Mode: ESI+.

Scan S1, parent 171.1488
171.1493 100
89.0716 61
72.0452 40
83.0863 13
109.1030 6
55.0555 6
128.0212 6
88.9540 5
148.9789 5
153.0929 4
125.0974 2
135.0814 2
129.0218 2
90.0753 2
Ion C9H19N2O+, likely [M+H]+ of C9H18N2O; structure open. Eluted at 5.8 min.
Fragment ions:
171.1493: C9H19N2O+ precursor
109.1030: C8H13+
89.0716: C3H9N2O+
83.0863: C6H11+
72.0452: C3H6NO+
55.0555: C4H7+
Chance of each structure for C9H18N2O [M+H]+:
3-Cyclohexyl-1,1-dimethylurea, CN(C)C(=O)NC1CCCCC1, p=49%
none of these, p=51%

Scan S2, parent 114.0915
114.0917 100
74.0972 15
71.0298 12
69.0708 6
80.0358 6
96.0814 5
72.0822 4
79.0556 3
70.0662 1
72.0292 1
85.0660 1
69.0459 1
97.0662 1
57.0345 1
Ion C6H12NO+, likely [M+H]+ of C6H11NO; structure open. Eluted at 5.7 min.
Fragment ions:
114.0917: C6H12NO+ precursor
97.0662: C6H9O+
96.0814: C6H10N+
85.0660: C5H9O+
79.0556: C6H7+
72.0822: C4H10N+
70.0662: C4H8N+
69.0708: C5H9+
57.0345: C3H5O+
Chance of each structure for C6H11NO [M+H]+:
Caprolactam, OC1=NCCCCC1, p=39%
azepan-4-one, O=C1CCCNCC1, p=3%
2-Acetylpyrrolidine, CC(=O)C1CCCN1, p=3%
none of these, p=55%

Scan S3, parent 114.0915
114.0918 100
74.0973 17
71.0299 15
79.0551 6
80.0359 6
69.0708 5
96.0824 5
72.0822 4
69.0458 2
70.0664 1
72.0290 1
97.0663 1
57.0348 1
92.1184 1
Ion C6H12NO+, likely [M+H]+ of C6H11NO; structure open. Eluted at 6.2 min.
Fragment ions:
114.0918: C6H12NO+ precursor
97.0663: C6H9O+
96.0824: C6H10N+
79.0551: C6H7+
72.0822: C4H10N+
70.0664: C4H8N+
69.0708: C5H9+
57.0348: C3H5O+
Chance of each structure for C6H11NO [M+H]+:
Caprolactam, OC1=NCCCCC1, p=39%
azepan-4-one, O=C1CCCNCC1, p=3%
2-Acetylpyrrolidine, CC(=O)C1CCCN1, p=3%
none of these, p=55%

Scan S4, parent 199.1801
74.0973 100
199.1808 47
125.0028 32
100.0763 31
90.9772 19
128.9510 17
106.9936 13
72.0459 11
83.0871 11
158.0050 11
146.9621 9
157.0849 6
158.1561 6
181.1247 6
Ion C11H23N2O+, likely [M+H]+ of C11H22N2O; structure open. Eluted at 5.3 min.
Fragment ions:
199.1808: C11H23N2O+ precursor
158.1561: C9H20NO+
100.0763: C5H10NO+
83.0871: C6H11+
74.0973: C4H12N+
72.0459: C3H6NO+
Chance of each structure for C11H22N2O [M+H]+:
3-cyclohexyl-1,1-diethylurea, CCN(CC)C(=O)NC1CCCCC1, p=36%
none of these, p=64%

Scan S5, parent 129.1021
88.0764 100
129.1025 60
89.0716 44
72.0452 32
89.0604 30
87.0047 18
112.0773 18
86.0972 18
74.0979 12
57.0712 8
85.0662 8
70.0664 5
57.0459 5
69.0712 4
Composition C6H13N2O+; not identified further. Eluted at 5.3 min.
Fragment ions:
129.1025: C6H13N2O+ precursor
112.0773: C6H10NO+
89.0716: C3H9N2O+
88.0764: C4H10NO+
86.0972: C5H12N+
85.0662: C5H9O+
74.0979: C4H12N+
72.0452: C3H6NO+
70.0664: C4H8N+
69.0712: C5H9+
57.0712: C4H9+
57.0459: C2H5N2+

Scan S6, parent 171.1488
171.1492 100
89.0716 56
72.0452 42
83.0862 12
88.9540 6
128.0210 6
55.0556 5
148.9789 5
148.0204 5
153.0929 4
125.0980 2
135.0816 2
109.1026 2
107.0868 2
Ion C9H19N2O+, likely [M+H]+ of C9H18N2O; structure open. Eluted at 5.6 min.
Fragment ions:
171.1492: C9H19N2O+ precursor
125.0980: C8H13O+
89.0716: C3H9N2O+
83.0862: C6H11+
72.0452: C3H6NO+
55.0556: C4H7+
Chance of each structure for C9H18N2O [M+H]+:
3-Cyclohexyl-1,1-dimethylurea, CN(C)C(=O)NC1CCCCC1, p=49%
none of these, p=51%

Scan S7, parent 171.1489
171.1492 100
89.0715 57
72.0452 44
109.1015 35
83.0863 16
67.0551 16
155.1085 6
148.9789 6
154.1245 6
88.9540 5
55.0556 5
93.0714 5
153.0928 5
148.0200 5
Ion C9H19N2O+, likely [M+H]+ of C9H18N2O; structure open. Eluted at 6.1 min.
Fragment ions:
171.1492: C9H19N2O+ precursor
154.1245: C9H16NO+
109.1015: C8H13+
93.0714: C7H9+
89.0715: C3H9N2O+
83.0863: C6H11+
72.0452: C3H6NO+
67.0551: C5H7+
55.0556: C4H7+

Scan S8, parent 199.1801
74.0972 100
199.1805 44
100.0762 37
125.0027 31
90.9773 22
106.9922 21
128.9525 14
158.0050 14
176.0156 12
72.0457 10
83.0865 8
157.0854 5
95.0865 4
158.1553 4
Ion C11H23N2O+, likely [M+H]+ of C11H22N2O; structure open. Eluted at 6.2 min.
Fragment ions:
199.1805: C11H23N2O+ precursor
158.1553: C9H20NO+
100.0762: C5H10NO+
95.0865: C7H11+
83.0865: C6H11+
74.0972: C4H12N+
72.0457: C3H6NO+
Chance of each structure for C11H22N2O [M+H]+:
3-cyclohexyl-1,1-diethylurea, CCN(CC)C(=O)NC1CCCCC1, p=36%
none of these, p=64%

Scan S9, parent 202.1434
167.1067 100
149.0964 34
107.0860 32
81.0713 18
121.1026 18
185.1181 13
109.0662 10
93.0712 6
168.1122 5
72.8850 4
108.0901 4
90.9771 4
Ion C10H20NO3+, likely [M+NH4]+ of C10H16O3; structure open. Eluted at 6.4 min.
Fragment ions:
185.1181: C10H17O3+
167.1067: C10H15O2+
149.0964: C10H13O+
121.1026: C9H13+
109.0662: C7H9O+
107.0860: C8H11+
93.0712: C7H9+
81.0713: C6H9+
Chance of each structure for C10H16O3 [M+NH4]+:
CC(=O)CCCCC1CCC(=O)O1 (in silico), p=17%
CC(=O)CCC1CC(=O)OC1(C)C, p=3%
6,6-dimethyl-5-(2-oxopropyl)oxan-2-one, CC(=O)CC1CCC(=O)OC1(C)C, p=3%
none of these, p=77%

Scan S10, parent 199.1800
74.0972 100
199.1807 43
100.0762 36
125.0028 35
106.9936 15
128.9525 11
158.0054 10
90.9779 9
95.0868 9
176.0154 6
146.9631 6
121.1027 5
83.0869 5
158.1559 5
Ion C11H23N2O+, likely [M+H]+ of C11H22N2O; structure open. Eluted at 5.2 min.
Fragment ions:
199.1807: C11H23N2O+ precursor
158.1559: C9H20NO+
121.1027: C9H13+
100.0762: C5H10NO+
95.0868: C7H11+
83.0869: C6H11+
74.0972: C4H12N+
Chance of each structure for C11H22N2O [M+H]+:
3-cyclohexyl-1,1-diethylurea, CCN(CC)C(=O)NC1CCCCC1, p=36%
none of these, p=64%

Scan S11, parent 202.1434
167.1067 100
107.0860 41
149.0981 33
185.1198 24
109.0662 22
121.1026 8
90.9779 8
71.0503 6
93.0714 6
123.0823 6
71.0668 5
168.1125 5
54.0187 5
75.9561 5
Ion C10H20NO3+, likely [M+NH4]+ of C10H16O3; structure open. Eluted at 5.9 min.
Fragment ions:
167.1067: C10H15O2+
149.0981: C10H13O+
123.0823: C8H11O+
121.1026: C9H13+
109.0662: C7H9O+
107.0860: C8H11+
93.0714: C7H9+
71.0503: C4H7O+
Chance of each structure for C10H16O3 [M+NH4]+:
CC(=O)CCCCC1CCC(=O)O1 (in silico), p=17%
CC(=O)CCC1CC(=O)OC1(C)C, p=3%
6,6-dimethyl-5-(2-oxopropyl)oxan-2-one, CC(=O)CC1CCC(=O)OC1(C)C, p=3%
none of these, p=77%

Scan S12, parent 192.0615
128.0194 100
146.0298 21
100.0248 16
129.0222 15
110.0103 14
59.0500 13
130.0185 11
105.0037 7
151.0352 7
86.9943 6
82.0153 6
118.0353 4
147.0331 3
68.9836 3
No confident match or formula. Eluted at 6.0 min.

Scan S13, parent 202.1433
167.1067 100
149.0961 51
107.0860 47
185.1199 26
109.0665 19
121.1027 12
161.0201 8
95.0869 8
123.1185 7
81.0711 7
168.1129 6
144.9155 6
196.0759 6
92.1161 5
Ion C10H20NO3+, likely [M+NH4]+ of C10H16O3; structure open. Eluted at 5.2 min.
Fragment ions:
167.1067: C10H15O2+
149.0961: C10H13O+
123.1185: C9H15+
121.1027: C9H13+
109.0665: C7H9O+
107.0860: C8H11+
95.0869: C7H11+
81.0711: C6H9+
Chance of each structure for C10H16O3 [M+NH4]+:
CC(=O)CCCCC1CCC(=O)O1 (in silico), p=17%
CC(=O)CCC1CC(=O)OC1(C)C, p=3%
6,6-dimethyl-5-(2-oxopropyl)oxan-2-one, CC(=O)CC1CCC(=O)OC1(C)C, p=3%
none of these, p=77%

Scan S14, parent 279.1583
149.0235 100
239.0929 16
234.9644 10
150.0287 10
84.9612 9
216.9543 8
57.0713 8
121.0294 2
Ion C16H23O4+, likely [M+H]+ of C16H22O4; structure open. Eluted at 6.1 min.
Fragment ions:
149.0235: C8H5O3+
57.0713: C4H9+
Chance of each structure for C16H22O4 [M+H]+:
Dibutyl phthalate, CCCCOC(=O)c1ccccc1C(=O)OCCCC, p=30%
Diisobutyl phthalate, CC(C)COC(=O)c1ccccc1C(=O)OCC(C)C, p=15%
MEHP, CCCCC(CC)COC(=O)c1ccccc1C(=O)O, p=3%
none of these, p=52%

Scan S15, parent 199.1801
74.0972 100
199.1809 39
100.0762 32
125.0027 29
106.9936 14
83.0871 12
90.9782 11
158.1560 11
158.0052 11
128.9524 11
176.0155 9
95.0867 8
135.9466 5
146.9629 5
Ion C11H23N2O+, likely [M+H]+ of C11H22N2O; structure open. Eluted at 5.7 min.
Fragment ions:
199.1809: C11H23N2O+ precursor
158.1560: C9H20NO+
100.0762: C5H10NO+
95.0867: C7H11+
83.0871: C6H11+
74.0972: C4H12N+
Chance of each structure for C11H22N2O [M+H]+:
3-cyclohexyl-1,1-diethylurea, CCN(CC)C(=O)NC1CCCCC1, p=36%
none of these, p=64%

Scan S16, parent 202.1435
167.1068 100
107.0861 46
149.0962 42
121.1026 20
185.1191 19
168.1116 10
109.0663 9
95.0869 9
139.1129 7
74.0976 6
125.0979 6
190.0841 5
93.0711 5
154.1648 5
Ion C10H20NO3+, likely [M+NH4]+ of C10H16O3; structure open. Eluted at 5.6 min.
Fragment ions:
185.1191: C10H17O3+
167.1068: C10H15O2+
149.0962: C10H13O+
139.1129: C9H15O+
125.0979: C8H13O+
121.1026: C9H13+
109.0663: C7H9O+
107.0861: C8H11+
95.0869: C7H11+
93.0711: C7H9+
Chance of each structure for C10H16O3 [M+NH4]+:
CC(=O)CCCCC1CCC(=O)O1 (in silico), p=17%
CC(=O)CCC1CC(=O)OC1(C)C, p=3%
6,6-dimethyl-5-(2-oxopropyl)oxan-2-one, CC(=O)CC1CCC(=O)OC1(C)C, p=3%
none of these, p=77%

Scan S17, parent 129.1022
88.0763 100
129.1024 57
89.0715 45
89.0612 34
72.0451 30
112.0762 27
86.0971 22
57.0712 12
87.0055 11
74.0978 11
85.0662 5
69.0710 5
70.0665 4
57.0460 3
Composition C6H13N2O+; not identified further. Eluted at 5.6 min.
Fragment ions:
129.1024: C6H13N2O+ precursor
112.0762: C6H10NO+
89.0715: C3H9N2O+
88.0763: C4H10NO+
86.0971: C5H12N+
85.0662: C5H9O+
74.0978: C4H12N+
72.0451: C3H6NO+
70.0665: C4H8N+
69.0710: C5H9+
57.0712: C4H9+

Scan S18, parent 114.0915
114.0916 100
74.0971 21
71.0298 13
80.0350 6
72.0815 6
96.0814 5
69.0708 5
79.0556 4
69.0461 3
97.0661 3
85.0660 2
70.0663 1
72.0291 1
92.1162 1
Ion C6H12NO+, likely [M+H]+ of C6H11NO; structure open. Eluted at 6.4 min.
Fragment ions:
114.0916: C6H12NO+ precursor
97.0661: C6H9O+
96.0814: C6H10N+
85.0660: C5H9O+
79.0556: C6H7+
72.0815: C4H10N+
70.0663: C4H8N+
69.0708: C5H9+
Chance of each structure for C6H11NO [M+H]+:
Caprolactam, OC1=NCCCCC1, p=39%
azepan-4-one, O=C1CCCNCC1, p=3%
2-Acetylpyrrolidine, CC(=O)C1CCCN1, p=3%
none of these, p=55%

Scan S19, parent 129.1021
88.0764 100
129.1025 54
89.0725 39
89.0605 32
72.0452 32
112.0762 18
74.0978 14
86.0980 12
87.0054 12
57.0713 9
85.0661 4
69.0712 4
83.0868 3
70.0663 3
Composition C6H13N2O+; not identified further. Eluted at 5.8 min.
Fragment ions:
129.1025: C6H13N2O+ precursor
112.0762: C6H10NO+
89.0725: C3H9N2O+
88.0764: C4H10NO+
86.0980: C5H12N+
85.0661: C5H9O+
74.0978: C4H12N+
72.0452: C3H6NO+
57.0713: C4H9+

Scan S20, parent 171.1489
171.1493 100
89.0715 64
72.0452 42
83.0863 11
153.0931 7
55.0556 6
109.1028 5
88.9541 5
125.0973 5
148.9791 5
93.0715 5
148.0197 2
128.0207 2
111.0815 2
Ion C9H19N2O+, likely [M+H]+ of C9H18N2O; structure open. Eluted at 5.4 min.
Fragment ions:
171.1493: C9H19N2O+ precursor
125.0973: C8H13O+
109.1028: C8H13+
93.0715: C7H9+
89.0715: C3H9N2O+
83.0863: C6H11+
72.0452: C3H6NO+
55.0556: C4H7+
Chance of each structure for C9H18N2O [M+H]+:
3-Cyclohexyl-1,1-dimethylurea, CN(C)C(=O)NC1CCCCC1, p=49%
none of these, p=51%

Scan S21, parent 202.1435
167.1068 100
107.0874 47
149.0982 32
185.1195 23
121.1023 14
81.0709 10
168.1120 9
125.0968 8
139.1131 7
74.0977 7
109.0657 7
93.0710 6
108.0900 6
Composition C10H20NO3+; not identified further. Eluted at 6.1 min.
Fragment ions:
185.1195: C10H17O3+
167.1068: C10H15O2+
149.0982: C10H13O+
139.1131: C9H15O+
125.0968: C8H13O+
121.1023: C9H13+
109.0657: C7H9O+
107.0874: C8H11+
93.0710: C7H9+
81.0709: C6H9+

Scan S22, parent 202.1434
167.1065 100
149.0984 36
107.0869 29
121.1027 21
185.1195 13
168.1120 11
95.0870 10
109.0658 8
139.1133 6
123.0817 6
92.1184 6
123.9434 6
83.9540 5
Ion C10H20NO3+, likely [M+NH4]+ of C10H16O3; structure open. Eluted at 6.3 min.
Fragment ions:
185.1195: C10H17O3+
167.1065: C10H15O2+
139.1133: C9H15O+
123.0817: C8H11O+
121.1027: C9H13+
109.0658: C7H9O+
107.0869: C8H11+
95.0870: C7H11+
Chance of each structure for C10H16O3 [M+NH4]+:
CC(=O)CCCCC1CCC(=O)O1 (in silico), p=17%
CC(=O)CCC1CC(=O)OC1(C)C, p=3%
6,6-dimethyl-5-(2-oxopropyl)oxan-2-one, CC(=O)CC1CCC(=O)OC1(C)C, p=3%
none of these, p=77%

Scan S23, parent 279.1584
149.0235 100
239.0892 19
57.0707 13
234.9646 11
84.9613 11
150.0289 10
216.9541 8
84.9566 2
Ion C16H23O4+, likely [M+H]+ of C16H22O4; structure open. Class: Benzene and substituted derivatives. Eluted at 6.2 min.
Fragment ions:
149.0235: C8H5O3+
57.0707: C4H9+
Chance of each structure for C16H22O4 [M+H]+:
Dibutyl phthalate, CCCCOC(=O)c1ccccc1C(=O)OCCCC, p=47%
Diisobutyl phthalate, CC(C)COC(=O)c1ccccc1C(=O)OCC(C)C, p=10%
none of these, p=43%

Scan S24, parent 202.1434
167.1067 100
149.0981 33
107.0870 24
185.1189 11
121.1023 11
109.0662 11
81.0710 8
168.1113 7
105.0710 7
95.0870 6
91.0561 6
Ion C10H20NO3+, likely [M+NH4]+ of C10H16O3; structure open. Eluted at 5.7 min.
Fragment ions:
185.1189: C10H17O3+
167.1067: C10H15O2+
149.0981: C10H13O+
121.1023: C9H13+
109.0662: C7H9O+
107.0870: C8H11+
105.0710: C8H9+
95.0870: C7H11+
81.0710: C6H9+
Chance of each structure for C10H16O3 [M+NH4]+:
CC(=O)CCCCC1CCC(=O)O1 (in silico), p=17%
CC(=O)CCC1CC(=O)OC1(C)C, p=3%
6,6-dimethyl-5-(2-oxopropyl)oxan-2-one, CC(=O)CC1CCC(=O)OC1(C)C, p=3%
none of these, p=77%

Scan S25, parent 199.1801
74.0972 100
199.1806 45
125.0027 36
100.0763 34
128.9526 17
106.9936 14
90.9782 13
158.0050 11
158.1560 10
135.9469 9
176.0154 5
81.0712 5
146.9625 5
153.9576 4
Ion C11H23N2O+, likely [M+H]+ of C11H22N2O; structure open. Eluted at 6.0 min.
Fragment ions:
199.1806: C11H23N2O+ precursor
158.1560: C9H20NO+
100.0763: C5H10NO+
81.0712: C6H9+
74.0972: C4H12N+
Chance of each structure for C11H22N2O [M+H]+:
3-cyclohexyl-1,1-diethylurea, CCN(CC)C(=O)NC1CCCCC1, p=45%
none of these, p=55%

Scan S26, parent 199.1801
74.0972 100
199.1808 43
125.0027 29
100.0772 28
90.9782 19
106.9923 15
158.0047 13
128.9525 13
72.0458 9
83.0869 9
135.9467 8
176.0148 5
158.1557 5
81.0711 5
Ion C11H23N2O+, likely [M+H]+ of C11H22N2O; structure open. Class: Organic carbonic acids and derivatives. Eluted at 5.9 min.
Fragment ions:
199.1808: C11H23N2O+ precursor
158.1557: C9H20NO+
100.0772: C5H10NO+
83.0869: C6H11+
81.0711: C6H9+
74.0972: C4H12N+
72.0458: C3H6NO+
Chance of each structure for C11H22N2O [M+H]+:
3-cyclohexyl-1,1-diethylurea, CCN(CC)C(=O)NC1CCCCC1, p=36%
none of these, p=64%

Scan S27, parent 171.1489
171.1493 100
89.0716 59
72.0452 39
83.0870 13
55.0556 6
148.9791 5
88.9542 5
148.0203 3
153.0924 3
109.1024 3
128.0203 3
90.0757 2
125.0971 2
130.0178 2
Ion C9H19N2O+, likely [M+H]+ of C9H18N2O; structure open. Eluted at 5.3 min.
Fragment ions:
171.1493: C9H19N2O+ precursor
109.1024: C8H13+
89.0716: C3H9N2O+
83.0870: C6H11+
72.0452: C3H6NO+
55.0556: C4H7+
Chance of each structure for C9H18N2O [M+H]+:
3-Cyclohexyl-1,1-dimethylurea, CN(C)C(=O)NC1CCCCC1, p=49%
none of these, p=51%

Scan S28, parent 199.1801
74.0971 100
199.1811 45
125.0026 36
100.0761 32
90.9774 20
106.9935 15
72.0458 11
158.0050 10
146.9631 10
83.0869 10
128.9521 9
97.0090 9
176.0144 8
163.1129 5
Ion C11H23N2O+, likely [M+H]+ of C11H22N2O; structure open. Eluted at 6.4 min.
Fragment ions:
199.1811: C11H23N2O+ precursor
100.0761: C5H10NO+
83.0869: C6H11+
74.0971: C4H12N+
72.0458: C3H6NO+
Chance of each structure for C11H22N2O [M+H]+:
3-cyclohexyl-1,1-diethylurea, CCN(CC)C(=O)NC1CCCCC1, p=36%
none of these, p=64%

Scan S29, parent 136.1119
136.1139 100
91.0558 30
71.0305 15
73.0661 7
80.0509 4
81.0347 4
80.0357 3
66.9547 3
Composition C9H14N+; not identified further. Eluted at 5.2 min.
Fragment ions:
136.1139: C9H14N+ precursor
91.0558: C7H7+
80.0509: C5H6N+

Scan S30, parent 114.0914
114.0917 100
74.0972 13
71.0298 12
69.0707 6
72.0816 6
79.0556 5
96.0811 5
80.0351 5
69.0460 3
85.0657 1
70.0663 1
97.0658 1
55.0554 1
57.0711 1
Ion C6H12NO+, likely [M+H]+ of C6H11NO; structure open. Eluted at 5.2 min.
Fragment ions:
114.0917: C6H12NO+ precursor
97.0658: C6H9O+
96.0811: C6H10N+
85.0657: C5H9O+
79.0556: C6H7+
72.0816: C4H10N+
70.0663: C4H8N+
69.0707: C5H9+
57.0711: C4H9+
55.0554: C4H7+
Chance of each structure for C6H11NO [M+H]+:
Caprolactam, OC1=NCCCCC1, p=39%
azepan-4-one, O=C1CCCNCC1, p=3%
2-Acetylpyrrolidine, CC(=O)C1CCCN1, p=3%
none of these, p=55%

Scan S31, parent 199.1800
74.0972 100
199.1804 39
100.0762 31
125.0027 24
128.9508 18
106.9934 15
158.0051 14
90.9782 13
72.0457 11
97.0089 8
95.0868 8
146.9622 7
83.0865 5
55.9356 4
Ion C11H23N2O+, likely [M+H]+ of C11H22N2O; structure open. Eluted at 5.5 min.
Fragment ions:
199.1804: C11H23N2O+ precursor
100.0762: C5H10NO+
95.0868: C7H11+
83.0865: C6H11+
74.0972: C4H12N+
72.0457: C3H6NO+
Chance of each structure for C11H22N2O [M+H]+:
3-cyclohexyl-1,1-diethylurea, CCN(CC)C(=O)NC1CCCCC1, p=36%
none of these, p=64%

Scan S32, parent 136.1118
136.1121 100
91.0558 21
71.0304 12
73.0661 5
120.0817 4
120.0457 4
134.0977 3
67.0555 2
Composition C9H14N+; not identified further. Eluted at 6.4 min.
Fragment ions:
136.1121: C9H14N+ precursor
120.0817: C8H10N+
91.0558: C7H7+
67.0555: C5H7+

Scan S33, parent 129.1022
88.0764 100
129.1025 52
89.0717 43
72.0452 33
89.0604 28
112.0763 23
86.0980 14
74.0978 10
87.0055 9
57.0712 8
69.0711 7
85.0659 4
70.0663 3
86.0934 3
Composition C6H13N2O+; not identified further. Eluted at 6.3 min.
Fragment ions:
129.1025: C6H13N2O+ precursor
112.0763: C6H10NO+
89.0717: C3H9N2O+
88.0764: C4H10NO+
86.0980: C5H12N+
85.0659: C5H9O+
74.0978: C4H12N+
72.0452: C3H6NO+
69.0711: C5H9+
57.0712: C4H9+

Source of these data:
Source given for the study: Law enforcement seizures, Powder
Extract: methanol
Material: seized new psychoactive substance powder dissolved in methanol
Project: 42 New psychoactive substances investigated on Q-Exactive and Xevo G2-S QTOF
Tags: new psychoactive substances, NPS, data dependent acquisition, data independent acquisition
